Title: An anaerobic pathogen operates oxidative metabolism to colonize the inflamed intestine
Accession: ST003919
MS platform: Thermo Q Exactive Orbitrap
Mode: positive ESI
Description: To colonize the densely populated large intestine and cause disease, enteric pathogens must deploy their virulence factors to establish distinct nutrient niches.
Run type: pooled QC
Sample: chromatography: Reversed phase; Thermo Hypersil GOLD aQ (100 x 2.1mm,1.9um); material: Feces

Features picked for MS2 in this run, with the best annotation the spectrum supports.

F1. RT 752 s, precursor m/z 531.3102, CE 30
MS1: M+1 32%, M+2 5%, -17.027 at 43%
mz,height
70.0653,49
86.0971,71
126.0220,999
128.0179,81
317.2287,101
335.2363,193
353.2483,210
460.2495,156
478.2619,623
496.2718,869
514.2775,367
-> Ion C26H47N2O7S+, likely [M+NH4]+ of C26H43NO7S; structure open. Likely class: Steroids and steroid derivatives.
Assigned peaks: m/z 496.2718 C26H42NO6S+ loss of H2O + NH3 | m/z 478.2619 C26H40NO5S+ loss of 2 H2O + NH3 | m/z 460.2495 C23H40O7S+• | m/z 126.0220 C2H8NO3S+ | m/z 86.0971 C5H12N+ | m/z 70.0653 C4H8N+
Structure candidates for C26H43NO7S [M+NH4]+, most likely first: CC(CCC(=O)NCCS(=O)(=O)O)C1CCC2C3C(=O)C(O)C4CC(O)CCC4(C)C3CCC12C (in silico), p=0.14 | 7-oxo-taurodeoxycholate, CC(CCC(=O)NCCS(=O)(=O)O)C1CCC2C3C(=O)CC4CC(O)CCC4(C)C3CC(O)C12C, p=0.14 | other, p=0.72

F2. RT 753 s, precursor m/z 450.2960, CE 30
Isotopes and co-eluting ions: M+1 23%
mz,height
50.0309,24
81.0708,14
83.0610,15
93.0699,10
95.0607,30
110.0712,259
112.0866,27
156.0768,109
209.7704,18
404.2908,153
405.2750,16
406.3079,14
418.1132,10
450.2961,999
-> Ion C24H40N3O5+, likely [M+H]+ of C24H39N3O5; structure open. Likely class: Carboxylic acids and derivatives.
Assigned peaks: m/z 450.2961 precursor | m/z 406.3079 C23H40N3O3+ loss of CO2 | m/z 405.2750 C23H37N2O4+ loss of CH3NO | m/z 404.2908 C23H38N3O3+ loss of CH2O2 | m/z 156.0768 C6H10N3O2+ | m/z 112.0866 C5H10N3+ | m/z 110.0712 C5H8N3+ | m/z 95.0607 C5H7N2+ | m/z 83.0610 C4H7N2+ | m/z 81.0708 C6H9+

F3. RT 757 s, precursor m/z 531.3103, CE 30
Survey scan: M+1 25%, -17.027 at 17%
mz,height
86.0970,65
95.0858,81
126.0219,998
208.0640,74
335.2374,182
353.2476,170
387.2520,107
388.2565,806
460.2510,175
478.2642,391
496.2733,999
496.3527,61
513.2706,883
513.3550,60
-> Ion C26H47N2O7S+, likely [M+NH4]+ of C26H43NO7S; structure open. Likely class: Steroids and steroid derivatives.
Assigned peaks: m/z 496.2733 C26H42NO6S+ loss of H2O + NH3 | m/z 478.2642 C26H40NO5S+ loss of 2 H2O + NH3 | m/z 460.2510 C26H38NO4S+ loss of H9NO3 | m/z 208.0640 C7H14NO4S+ | m/z 126.0219 C2H8NO3S+ | m/z 95.0858 C7H11+ | m/z 86.0970 C5H12N+
Structure candidates for C26H43NO7S [M+NH4]+, most likely first: 7-oxo-taurodeoxycholate, CC(CCC(=O)NCCS(=O)(=O)O)C1CCC2C3C(=O)CC4CC(O)CCC4(C)C3CC(O)C12C, p=0.08 | CC(CCC(=O)NCCS(=O)(=O)O)C1CCC2C3C(=O)C(O)C4CC(O)CCC4(C)C3CCC12C (in silico), p=0.05 | other, p=0.87

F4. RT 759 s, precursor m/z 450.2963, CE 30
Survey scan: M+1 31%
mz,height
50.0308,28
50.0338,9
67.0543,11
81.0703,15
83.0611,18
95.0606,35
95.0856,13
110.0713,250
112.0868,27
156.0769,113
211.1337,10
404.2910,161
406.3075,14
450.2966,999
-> Ion C24H40N3O5+, likely [M+H]+ of C24H39N3O5; structure open. Likely class: Carboxylic acids and derivatives.
Assigned peaks: m/z 450.2966 precursor | m/z 406.3075 C23H40N3O3+ loss of CO2 | m/z 404.2910 C23H38N3O3+ loss of CH2O2 | m/z 211.1337 C12H19O3+ | m/z 156.0769 C6H10N3O2+ | m/z 112.0868 C5H10N3+ | m/z 110.0713 C5H8N3+ | m/z 95.0856 C7H11+ | m/z 95.0606 C5H7N2+ | m/z 83.0611 C4H7N2+ | m/z 81.0703 C6H9+ | m/z 67.0543 C5H7+

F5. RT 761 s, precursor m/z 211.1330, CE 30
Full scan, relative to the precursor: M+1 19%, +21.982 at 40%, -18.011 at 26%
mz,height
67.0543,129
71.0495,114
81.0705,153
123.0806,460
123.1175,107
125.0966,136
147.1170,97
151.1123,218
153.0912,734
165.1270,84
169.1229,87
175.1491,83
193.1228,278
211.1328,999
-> Ion C12H19O3+, likely [M+H]+ of C12H18O3; structure open.
Assigned peaks: m/z 211.1328 precursor | m/z 193.1228 C12H17O2+ loss of H2O | m/z 169.1229 C10H17O2+ loss of C2H2O | m/z 165.1270 C11H17O+ loss of CH2O2 | m/z 153.0912 C9H13O2+ loss of C3H6O | m/z 151.1123 C10H15O+ loss of C2H4O2 | m/z 147.1170 C11H15+ loss of CH2O2 + H2O | m/z 125.0966 C8H13O+ loss of C4H6O2 | m/z 123.1175 C9H15+ loss of C3H4O3 | m/z 123.0806 C8H11O+ loss of C4H8O2 | m/z 81.0705 C6H9+ | m/z 71.0495 C4H7O+ | m/z 67.0543 C5H7+

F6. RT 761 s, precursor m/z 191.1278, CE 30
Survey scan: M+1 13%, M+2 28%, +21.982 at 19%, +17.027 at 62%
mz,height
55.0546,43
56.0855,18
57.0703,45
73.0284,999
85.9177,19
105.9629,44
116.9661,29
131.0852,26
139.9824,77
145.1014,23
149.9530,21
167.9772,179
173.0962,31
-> The ion is C9H19O4+. Another ion of the same compound would help confirm this.
Assigned peaks: m/z 73.0284 C3H5O2+ | m/z 57.0703 C4H9+ | m/z 55.0546 C4H7+

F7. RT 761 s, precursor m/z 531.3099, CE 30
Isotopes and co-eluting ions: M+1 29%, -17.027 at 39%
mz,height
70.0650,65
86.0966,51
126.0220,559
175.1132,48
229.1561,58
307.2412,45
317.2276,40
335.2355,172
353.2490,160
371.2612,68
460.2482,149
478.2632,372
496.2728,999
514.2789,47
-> Ion C26H47N2O7S+, likely [M+NH4]+ of C26H43NO7S; structure open. Likely class: Steroids and steroid derivatives.
Assigned peaks: m/z 496.2728 C26H42NO6S+ loss of H2O + NH3 | m/z 478.2632 C26H40NO5S+ loss of 2 H2O + NH3 | m/z 460.2482 C23H40O7S+• | m/z 371.2612 C21H39O3S+ | m/z 353.2490 C24H33O2+ | m/z 335.2355 C16H35N2O3S+ | m/z 317.2276 C24H29+ | m/z 307.2412 C15H35N2O2S+ | m/z 126.0220 C2H8NO3S+ | m/z 86.0966 C5H12N+ | m/z 70.0650 C4H8N+
Structure candidates for C26H43NO7S [M+NH4]+, most likely first: CC(CCC(=O)NCCS(=O)(=O)O)C1CCC2C3C(=O)C(O)C4CC(O)CCC4(C)C3CCC12C (in silico), p=0.14 | 7-oxo-taurodeoxycholate, CC(CCC(=O)NCCS(=O)(=O)O)C1CCC2C3C(=O)CC4CC(O)CCC4(C)C3CC(O)C12C, p=0.14 | other, p=0.72

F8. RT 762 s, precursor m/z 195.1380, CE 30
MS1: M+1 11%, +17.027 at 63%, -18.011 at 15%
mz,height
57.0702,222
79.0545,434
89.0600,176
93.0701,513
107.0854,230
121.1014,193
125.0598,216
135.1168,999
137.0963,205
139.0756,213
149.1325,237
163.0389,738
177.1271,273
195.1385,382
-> The ion is C12H19O2+.
Assigned peaks: m/z 195.1385 precursor | m/z 177.1271 C12H17O+ loss of H2O | m/z 149.1325 C11H17+ loss of CH2O2 | m/z 139.0756 C8H11O2+ loss of C4H8 | m/z 137.0963 C9H13O+ loss of C3H6O | m/z 135.1168 C10H15+ loss of C2H4O2 | m/z 125.0598 C7H9O2+ loss of C5H10 | m/z 121.1014 C9H13+ loss of C3H6O2 | m/z 107.0854 C8H11+ loss of C4H8O2 | m/z 93.0701 C7H9+ | m/z 79.0545 C6H7+ | m/z 57.0702 C4H9+

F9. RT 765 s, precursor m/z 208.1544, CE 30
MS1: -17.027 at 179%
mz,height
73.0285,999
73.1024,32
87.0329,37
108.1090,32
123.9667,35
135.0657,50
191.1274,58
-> The ion is C9H22NO4+. Likely class: Carboxylic acids and derivatives.
Assigned peaks: m/z 191.1274 C9H19O4+ loss of NH3 | m/z 135.0657 C5H11O4+ loss of C4H11N | m/z 73.0285 C3H5O2+

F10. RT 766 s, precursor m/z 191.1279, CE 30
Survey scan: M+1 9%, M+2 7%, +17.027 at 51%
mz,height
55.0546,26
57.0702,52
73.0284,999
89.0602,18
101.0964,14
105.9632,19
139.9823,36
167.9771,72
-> Ion C9H19O4+, likely [M+H]+ of C9H18O4; structure open. Likely class: Carboxylic acids and derivatives.
Assigned peaks: m/z 73.0284 C3H5O2+ | m/z 57.0702 C4H9+
Structure candidates for C9H18O4 [M+H]+, most likely first: 2-(2-butoxyethoxy)ethyl formate, CCCCOCCOCCOC=O, p=0.26 | other, p=0.74

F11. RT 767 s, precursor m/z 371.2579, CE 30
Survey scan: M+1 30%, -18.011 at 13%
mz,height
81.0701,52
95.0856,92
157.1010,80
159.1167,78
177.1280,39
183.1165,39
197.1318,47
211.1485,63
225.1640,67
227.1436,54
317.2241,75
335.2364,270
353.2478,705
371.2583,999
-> The ion is C24H35O3+. Likely class: Steroids and steroid derivatives.
Assigned peaks: m/z 371.2583 precursor | m/z 353.2478 C24H33O2+ loss of H2O | m/z 335.2364 C24H31O+ loss of 2 H2O | m/z 227.1436 C16H19O+ | m/z 225.1640 C17H21+ | m/z 211.1485 C16H19+ | m/z 197.1318 C15H17+ | m/z 183.1165 C14H15+ | m/z 177.1280 C12H17O+ | m/z 159.1167 C12H15+ | m/z 157.1010 C12H13+ | m/z 95.0856 C7H11+ | m/z 81.0701 C6H9+

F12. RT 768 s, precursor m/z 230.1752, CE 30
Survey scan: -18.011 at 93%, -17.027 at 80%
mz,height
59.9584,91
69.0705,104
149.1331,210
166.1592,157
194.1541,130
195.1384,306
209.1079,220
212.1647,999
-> Ion C12H24NO3+, likely [M+H]+ of C12H23NO3; structure open.
Assigned peaks: m/z 212.1647 C12H22NO2+ loss of H2O | m/z 195.1384 C12H19O2+ loss of H2O + NH3 | m/z 194.1541 C12H20NO+ loss of 2 H2O | m/z 166.1592 C11H20N+ loss of CH2O2 + H2O | m/z 149.1331 C11H17+ loss of CH7NO3 | m/z 69.0705 C5H9+

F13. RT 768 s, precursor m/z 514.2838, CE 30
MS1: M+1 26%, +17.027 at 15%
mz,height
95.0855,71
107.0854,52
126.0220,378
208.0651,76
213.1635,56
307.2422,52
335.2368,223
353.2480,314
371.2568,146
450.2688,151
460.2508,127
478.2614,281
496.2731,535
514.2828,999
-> Ion C26H44NO7S+, likely [M+H]+ of C26H43NO7S; structure open. Likely class: Steroids and steroid derivatives.
Assigned peaks: m/z 514.2828 precursor | m/z 496.2731 C26H42NO6S+ loss of H2O | m/z 478.2614 C26H40NO5S+ loss of 2 H2O | m/z 460.2508 C26H38NO4S+ loss of 3 H2O | m/z 450.2688 C25H40NO4S+ loss of CH2O2 + H2O | m/z 353.2480 C24H33O2+ | m/z 335.2368 C24H31O+ | m/z 307.2422 C23H31+ | m/z 213.1635 C16H21+ | m/z 126.0220 C2H8NO3S+ | m/z 107.0854 C8H11+ | m/z 95.0855 C7H11+
Structure candidates for C26H43NO7S [M+H]+, most likely first: CC(CCC(=O)NCCS(=O)(=O)O)C1CCC2C3C(=O)C(O)C4CC(O)CCC4(C)C3CCC12C (in silico), p=0.11 | 7-oxo-taurodeoxycholate, CC(CCC(=O)NCCS(=O)(=O)O)C1CCC2C3C(=O)CC4CC(O)CCC4(C)C3CC(O)C12C, p=0.06 | other, p=0.83

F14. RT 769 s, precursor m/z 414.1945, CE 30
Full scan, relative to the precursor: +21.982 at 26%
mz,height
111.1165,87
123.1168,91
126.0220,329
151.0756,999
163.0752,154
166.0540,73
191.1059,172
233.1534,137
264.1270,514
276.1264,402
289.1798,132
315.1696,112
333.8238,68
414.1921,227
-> Ion C20H32NO6S+, likely [M+H]+ of C20H31NO6S; structure open. Likely class: Benzopyrans.
Assigned peaks: m/z 414.1921 precursor | m/z 289.1798 C18H25O3+ | m/z 276.1264 C12H22NO4S+ | m/z 264.1270 C11H22NO4S+ | m/z 233.1534 C15H21O2+ | m/z 191.1059 C12H15O2+ | m/z 166.0540 C5H12NO3S+ | m/z 163.0752 C10H11O2+ | m/z 151.0756 C9H11O2+ | m/z 126.0220 C2H8NO3S+ | m/z 123.1168 C9H15+ | m/z 111.1165 C8H15+
Structure candidates for C20H31NO6S [M+H]+, most likely first: Cc1c(O)cc2c(c1C)OC(C)(CCCC(C)C(=O)NCCS(=O)(=O)O)CC2 (in silico), p=0.21 | other, p=0.79

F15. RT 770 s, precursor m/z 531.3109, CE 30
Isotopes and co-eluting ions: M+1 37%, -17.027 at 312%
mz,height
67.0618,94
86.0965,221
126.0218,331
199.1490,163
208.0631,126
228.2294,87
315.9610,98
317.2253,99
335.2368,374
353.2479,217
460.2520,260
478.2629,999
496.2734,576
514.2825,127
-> Ion C26H47N2O7S+, likely [M+NH4]+ of C26H43NO7S; structure open. Likely class: Steroids and steroid derivatives.
Assigned peaks: m/z 514.2825 C26H44NO7S+ loss of NH3 | m/z 496.2734 C26H42NO6S+ loss of H2O + NH3 | m/z 478.2629 C26H40NO5S+ loss of 2 H2O + NH3 | m/z 460.2520 C26H38NO4S+ loss of H9NO3 | m/z 317.2253 C16H33N2O2S+ | m/z 199.1490 C15H19+ | m/z 126.0218 C2H8NO3S+ | m/z 86.0965 C5H12N+
Structure candidates for C26H43NO7S [M+NH4]+, most likely first: CC(CCC(=O)NCCS(=O)(=O)O)C1CCC2C3C(=O)C(O)C4CC(O)CCC4(C)C3CCC12C (in silico), p=0.14 | 7-oxo-taurodeoxycholate, CC(CCC(=O)NCCS(=O)(=O)O)C1CCC2C3C(=O)CC4CC(O)CCC4(C)C3CC(O)C12C, p=0.14 | other, p=0.72

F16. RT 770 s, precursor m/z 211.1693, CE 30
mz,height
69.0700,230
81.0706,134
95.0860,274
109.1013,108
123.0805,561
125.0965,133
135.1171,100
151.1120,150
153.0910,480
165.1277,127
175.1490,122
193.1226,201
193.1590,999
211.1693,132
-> The ion is C13H23O2+.
Assigned peaks: m/z 211.1693 precursor | m/z 193.1590 C13H21O+ loss of H2O | m/z 175.1490 C13H19+ loss of 2 H2O | m/z 165.1277 C11H17O+ loss of C2H6O | m/z 153.0910 C9H13O2+ loss of C4H10 | m/z 151.1120 C10H15O+ loss of C3H8O | m/z 135.1171 C10H15+ loss of C3H8O2 | m/z 125.0965 C8H13O+ loss of C5H10O | m/z 123.0805 C8H11O+ loss of C5H12O | m/z 109.1013 C8H13+ | m/z 95.0860 C7H11+ | m/z 81.0706 C6H9+ | m/z 69.0700 C5H9+

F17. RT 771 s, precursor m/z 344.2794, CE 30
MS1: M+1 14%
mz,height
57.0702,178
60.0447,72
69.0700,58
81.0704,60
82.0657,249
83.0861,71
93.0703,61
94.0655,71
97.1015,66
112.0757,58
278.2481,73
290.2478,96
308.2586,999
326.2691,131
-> The ion is C19H38NO4+.
Assigned peaks: m/z 326.2691 C19H36NO3+ loss of H2O | m/z 308.2586 C19H34NO2+ loss of 2 H2O | m/z 290.2478 C19H32NO+ loss of 3 H2O | m/z 278.2481 C18H32NO+ loss of CH6O3 | m/z 112.0757 C6H10NO+ | m/z 97.1015 C7H13+ | m/z 94.0655 C6H8N+ | m/z 93.0703 C7H9+ | m/z 83.0861 C6H11+ | m/z 82.0657 C5H8N+ | m/z 81.0704 C6H9+ | m/z 69.0700 C5H9+ | m/z 60.0447 C2H6NO+ | m/z 57.0702 C4H9+

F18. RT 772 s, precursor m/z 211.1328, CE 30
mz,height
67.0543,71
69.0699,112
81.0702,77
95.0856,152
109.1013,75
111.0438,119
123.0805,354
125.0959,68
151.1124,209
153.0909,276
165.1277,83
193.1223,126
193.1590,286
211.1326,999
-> The ion is C12H19O3+.
Assigned peaks: m/z 211.1326 precursor | m/z 193.1223 C12H17O2+ loss of H2O | m/z 165.1277 C11H17O+ loss of CH2O2 | m/z 153.0909 C9H13O2+ loss of C3H6O | m/z 151.1124 C10H15O+ loss of C2H4O2 | m/z 125.0959 C8H13O+ loss of C4H6O2 | m/z 123.0805 C8H11O+ loss of C4H8O2 | m/z 111.0438 C6H7O2+ | m/z 109.1013 C8H13+ | m/z 95.0856 C7H11+ | m/z 81.0702 C6H9+ | m/z 69.0699 C5H9+ | m/z 67.0543 C5H7+

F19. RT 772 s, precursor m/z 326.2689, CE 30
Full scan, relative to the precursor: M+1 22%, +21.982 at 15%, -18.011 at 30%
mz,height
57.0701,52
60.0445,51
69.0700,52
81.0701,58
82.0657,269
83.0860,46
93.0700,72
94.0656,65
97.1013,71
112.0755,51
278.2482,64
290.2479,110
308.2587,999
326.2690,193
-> The ion is C19H36NO3+.
Assigned peaks: m/z 326.2690 precursor | m/z 308.2587 C19H34NO2+ loss of H2O | m/z 290.2479 C19H32NO+ loss of 2 H2O | m/z 278.2482 C18H32NO+ loss of CH4O2 | m/z 112.0755 C6H10NO+ | m/z 97.1013 C7H13+ | m/z 94.0656 C6H8N+ | m/z 93.0700 C7H9+ | m/z 83.0860 C6H11+ | m/z 82.0657 C5H8N+ | m/z 81.0701 C6H9+ | m/z 69.0700 C5H9+ | m/z 60.0445 C2H6NO+ | m/z 57.0701 C4H9+

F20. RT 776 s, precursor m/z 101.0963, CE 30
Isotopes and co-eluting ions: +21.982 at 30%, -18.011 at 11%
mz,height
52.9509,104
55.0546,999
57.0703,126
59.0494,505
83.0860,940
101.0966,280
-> Ion C6H13O+, likely [M+H]+ of C6H12O; structure open.
Assigned peaks: m/z 101.0966 precursor | m/z 83.0860 C6H11+ loss of H2O | m/z 59.0494 C3H7O+ loss of C3H6 | m/z 57.0703 C4H9+ loss of C2H4O | m/z 55.0546 C4H7+ loss of C2H6O

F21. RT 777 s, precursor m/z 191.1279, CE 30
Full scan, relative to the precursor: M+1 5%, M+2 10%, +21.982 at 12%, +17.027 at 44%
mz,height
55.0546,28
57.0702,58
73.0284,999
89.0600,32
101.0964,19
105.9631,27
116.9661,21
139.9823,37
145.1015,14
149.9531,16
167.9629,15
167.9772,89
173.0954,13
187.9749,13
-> Ion C9H19O4+, likely [M+H]+ of C9H18O4; structure open. Likely class: Carboxylic acids and derivatives.
Assigned peaks: m/z 73.0284 C3H5O2+ | m/z 57.0702 C4H9+
Structure candidates for C9H18O4 [M+H]+, most likely first: 2-(2-butoxyethoxy)ethyl formate, CCCCOCCOCCOC=O, p=0.26 | other, p=0.74

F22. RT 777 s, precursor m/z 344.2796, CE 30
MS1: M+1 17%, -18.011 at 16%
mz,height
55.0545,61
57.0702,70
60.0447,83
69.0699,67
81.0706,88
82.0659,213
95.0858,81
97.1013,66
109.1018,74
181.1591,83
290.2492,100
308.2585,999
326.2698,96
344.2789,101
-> The ion is C19H38NO4+.
Assigned peaks: m/z 344.2789 precursor | m/z 326.2698 C19H36NO3+ loss of H2O | m/z 308.2585 C19H34NO2+ loss of 2 H2O | m/z 181.1591 C12H21O+ | m/z 109.1018 C8H13+ | m/z 97.1013 C7H13+ | m/z 95.0858 C7H11+ | m/z 82.0659 C5H8N+ | m/z 81.0706 C6H9+ | m/z 69.0699 C5H9+ | m/z 60.0447 C2H6NO+ | m/z 57.0702 C4H9+ | m/z 55.0545 C4H7+

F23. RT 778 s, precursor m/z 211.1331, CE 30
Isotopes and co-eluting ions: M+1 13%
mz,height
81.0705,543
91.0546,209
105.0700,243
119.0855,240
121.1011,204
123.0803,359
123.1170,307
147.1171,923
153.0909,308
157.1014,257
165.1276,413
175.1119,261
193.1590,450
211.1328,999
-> The ion is C12H19O3+.
Assigned peaks: m/z 211.1328 precursor | m/z 175.1119 C12H15O+ loss of 2 H2O | m/z 165.1276 C11H17O+ loss of CH2O2 | m/z 157.1014 C12H13+ loss of 3 H2O | m/z 153.0909 C9H13O2+ loss of C3H6O | m/z 147.1171 C11H15+ loss of CH2O2 + H2O | m/z 123.1170 C9H15+ loss of C3H4O3 | m/z 123.0803 C8H11O+ loss of C4H8O2 | m/z 121.1011 C9H13+ loss of C3H6O3 | m/z 119.0855 C9H11+ loss of C3H8O3 | m/z 105.0700 C8H9+ | m/z 91.0546 C7H7+ | m/z 81.0705 C6H9+

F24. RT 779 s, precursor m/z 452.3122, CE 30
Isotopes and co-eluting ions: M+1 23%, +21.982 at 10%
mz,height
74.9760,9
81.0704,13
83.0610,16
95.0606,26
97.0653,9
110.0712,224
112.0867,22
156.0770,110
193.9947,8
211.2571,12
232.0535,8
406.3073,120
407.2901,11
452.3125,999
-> Ion C24H42N3O5+, likely [M+H]+ of C24H41N3O5; structure open. Likely class: Carboxylic acids and derivatives.
Assigned peaks: m/z 452.3125 precursor | m/z 407.2901 C23H39N2O4+ loss of CH3NO | m/z 406.3073 C23H40N3O3+ loss of CH2O2 | m/z 156.0770 C6H10N3O2+ | m/z 112.0867 C5H10N3+ | m/z 110.0712 C5H8N3+ | m/z 95.0606 C5H7N2+ | m/z 83.0610 C4H7N2+ | m/z 81.0704 C6H9+
Structure candidates for C24H41N3O5 [M+H]+, most likely first: O=C(O)CCCCCCCCCCCCCCCCC(=O)NC(Cc1cnc[nH]1)C(=O)O (in silico), p=0.09 | O=C(CCCCCCCC1OC1CCCCCCCCO)NC(Cc1cnc[nH]1)C(=O)O (in silico), p=0.05 | other, p=0.86

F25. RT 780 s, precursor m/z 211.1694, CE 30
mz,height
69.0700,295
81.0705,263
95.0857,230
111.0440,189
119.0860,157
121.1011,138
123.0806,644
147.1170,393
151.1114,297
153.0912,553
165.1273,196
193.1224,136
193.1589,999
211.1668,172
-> The ion is C13H23O2+.
Assigned peaks: m/z 193.1589 C13H21O+ loss of H2O | m/z 165.1273 C11H17O+ loss of C2H6O | m/z 153.0912 C9H13O2+ loss of C4H10 | m/z 151.1114 C10H15O+ loss of C3H8O | m/z 147.1170 C11H15+ loss of C2H8O2 | m/z 123.0806 C8H11O+ loss of C5H12O | m/z 121.1011 C9H13+ loss of C4H10O2 | m/z 111.0440 C6H7O2+ | m/z 95.0857 C7H11+ | m/z 81.0705 C6H9+ | m/z 69.0700 C5H9+

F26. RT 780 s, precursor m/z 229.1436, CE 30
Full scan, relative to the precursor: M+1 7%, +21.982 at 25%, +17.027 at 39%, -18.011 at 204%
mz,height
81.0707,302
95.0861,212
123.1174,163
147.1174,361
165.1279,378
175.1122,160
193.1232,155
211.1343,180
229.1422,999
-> The ion is C12H21O4+.
Assigned peaks: m/z 229.1422 precursor | m/z 193.1232 C12H17O2+ loss of 2 H2O | m/z 175.1122 C12H15O+ loss of 3 H2O | m/z 165.1279 C11H17O+ loss of CH2O2 + H2O | m/z 147.1174 C11H15+ loss of CH6O4 | m/z 123.1174 C9H15+ | m/z 95.0861 C7H11+ | m/z 81.0707 C6H9+

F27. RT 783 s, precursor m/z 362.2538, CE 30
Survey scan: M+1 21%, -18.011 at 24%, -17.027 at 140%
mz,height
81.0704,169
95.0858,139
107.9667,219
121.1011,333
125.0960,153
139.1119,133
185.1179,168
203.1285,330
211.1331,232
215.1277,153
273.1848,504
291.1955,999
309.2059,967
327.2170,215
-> Ion C18H36NO6+, likely [M+NH4]+ of C18H32O6; structure open. Likely class: Fatty Acyls.
Assigned peaks: m/z 327.2170 C18H31O5+ loss of H2O + NH3 | m/z 309.2059 C18H29O4+ loss of 2 H2O + NH3 | m/z 291.1955 C18H27O3+ loss of H9NO3 | m/z 273.1848 C18H25O2+ loss of H11NO4 | m/z 215.1277 C11H19O4+ | m/z 203.1285 C10H19O4+ | m/z 185.1179 C10H17O3+ | m/z 139.1119 C9H15O+ | m/z 125.0960 C8H13O+ | m/z 121.1011 C9H13+ | m/z 95.0858 C7H11+ | m/z 81.0704 C6H9+

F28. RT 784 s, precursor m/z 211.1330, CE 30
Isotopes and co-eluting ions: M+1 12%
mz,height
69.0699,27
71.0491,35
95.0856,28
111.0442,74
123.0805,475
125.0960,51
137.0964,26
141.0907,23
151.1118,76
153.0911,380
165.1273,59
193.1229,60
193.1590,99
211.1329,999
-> The ion is C12H19O3+.
Assigned peaks: m/z 211.1329 precursor | m/z 193.1229 C12H17O2+ loss of H2O | m/z 165.1273 C11H17O+ loss of CH2O2 | m/z 153.0911 C9H13O2+ loss of C3H6O | m/z 151.1118 C10H15O+ loss of C2H4O2 | m/z 141.0907 C8H13O2+ loss of C4H6O | m/z 137.0964 C9H13O+ loss of C3H6O2 | m/z 125.0960 C8H13O+ loss of C4H6O2 | m/z 123.0805 C8H11O+ loss of C4H8O2 | m/z 111.0442 C6H7O2+ | m/z 95.0856 C7H11+ | m/z 71.0491 C4H7O+ | m/z 69.0699 C5H9+

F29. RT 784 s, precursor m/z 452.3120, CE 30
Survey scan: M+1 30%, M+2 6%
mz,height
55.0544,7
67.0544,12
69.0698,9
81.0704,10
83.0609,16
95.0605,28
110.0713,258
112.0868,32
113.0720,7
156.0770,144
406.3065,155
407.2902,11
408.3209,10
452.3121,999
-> Ion C24H42N3O5+, likely [M+H]+ of C24H41N3O5; structure open. Likely class: Carboxylic acids and derivatives.
Assigned peaks: m/z 452.3121 precursor | m/z 407.2902 C23H39N2O4+ loss of CH3NO | m/z 406.3065 C23H40N3O3+ loss of CH2O2 | m/z 156.0770 C6H10N3O2+ | m/z 112.0868 C5H10N3+ | m/z 110.0713 C5H8N3+ | m/z 95.0605 C5H7N2+ | m/z 83.0609 C4H7N2+ | m/z 67.0544 C5H7+
Structure candidates for C24H41N3O5 [M+H]+, most likely first: O=C(O)CCCCCCCCCCCCCCCCC(=O)NC(Cc1cnc[nH]1)C(=O)O (in silico), p=0.12 | O=C(CCCCCCCC1OC1CCCCCCCCO)NC(Cc1cnc[nH]1)C(=O)O (in silico), p=0.04 | other, p=0.84

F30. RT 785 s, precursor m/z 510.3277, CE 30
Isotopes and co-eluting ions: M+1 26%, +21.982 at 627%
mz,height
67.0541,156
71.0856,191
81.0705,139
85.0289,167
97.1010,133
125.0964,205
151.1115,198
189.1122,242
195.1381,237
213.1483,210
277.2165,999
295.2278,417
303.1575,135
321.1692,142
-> Ion C24H48NO10+, likely [M+NH4]+ of C24H44O10; structure open.
Assigned peaks: m/z 277.2165 C18H29O2+ | m/z 213.1483 C12H21O3+ | m/z 195.1381 C12H19O2+ | m/z 189.1122 C9H17O4+ | m/z 151.1115 C10H15O+ | m/z 125.0964 C8H13O+ | m/z 97.1010 C7H13+ | m/z 85.0289 C4H5O2+ | m/z 81.0705 C6H9+ | m/z 71.0856 C5H11+ | m/z 67.0541 C5H7+

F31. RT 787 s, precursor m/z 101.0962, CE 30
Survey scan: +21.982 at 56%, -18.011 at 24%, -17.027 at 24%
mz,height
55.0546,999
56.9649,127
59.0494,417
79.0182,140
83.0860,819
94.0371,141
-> Ion C6H13O+, likely [M+H]+ of C6H12O; structure open.
Assigned peaks: m/z 83.0860 C6H11+ loss of H2O | m/z 59.0494 C3H7O+ loss of C3H6 | m/z 55.0546 C4H7+ loss of C2H6O
Structure candidates for C6H12O [M+H]+, most likely first: Ethyl isopropyl ketone, CCC(=O)C(C)C, p=0.12 | Methyl isobutyl ketone, CC(=O)CC(C)C, p=0.03 | other, p=0.85

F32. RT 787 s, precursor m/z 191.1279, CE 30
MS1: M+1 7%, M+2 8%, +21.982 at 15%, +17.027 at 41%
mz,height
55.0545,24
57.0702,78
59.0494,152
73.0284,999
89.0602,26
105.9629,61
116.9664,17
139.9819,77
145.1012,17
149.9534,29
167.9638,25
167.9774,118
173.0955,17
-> Ion C9H19O4+, likely [M+H]+ of C9H18O4; structure open. Likely class: Carboxylic acids and derivatives.
Assigned peaks: m/z 73.0284 C3H5O2+ | m/z 59.0494 C3H7O+ | m/z 57.0702 C4H9+
Structure candidates for C9H18O4 [M+H]+, most likely first: 2-(2-butoxyethoxy)ethyl formate, CCCCOCCOCCOC=O, p=0.26 | other, p=0.74

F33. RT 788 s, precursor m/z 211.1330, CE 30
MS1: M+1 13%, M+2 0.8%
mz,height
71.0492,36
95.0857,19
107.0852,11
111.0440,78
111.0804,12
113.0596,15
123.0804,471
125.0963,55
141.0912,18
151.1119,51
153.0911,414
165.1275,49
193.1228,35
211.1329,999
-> The ion is C12H19O3+.
Assigned peaks: m/z 211.1329 precursor | m/z 193.1228 C12H17O2+ loss of H2O | m/z 165.1275 C11H17O+ loss of CH2O2 | m/z 153.0911 C9H13O2+ loss of C3H6O | m/z 151.1119 C10H15O+ loss of C2H4O2 | m/z 125.0963 C8H13O+ loss of C4H6O2 | m/z 123.0804 C8H11O+ loss of C4H8O2 | m/z 111.0440 C6H7O2+ | m/z 71.0492 C4H7O+
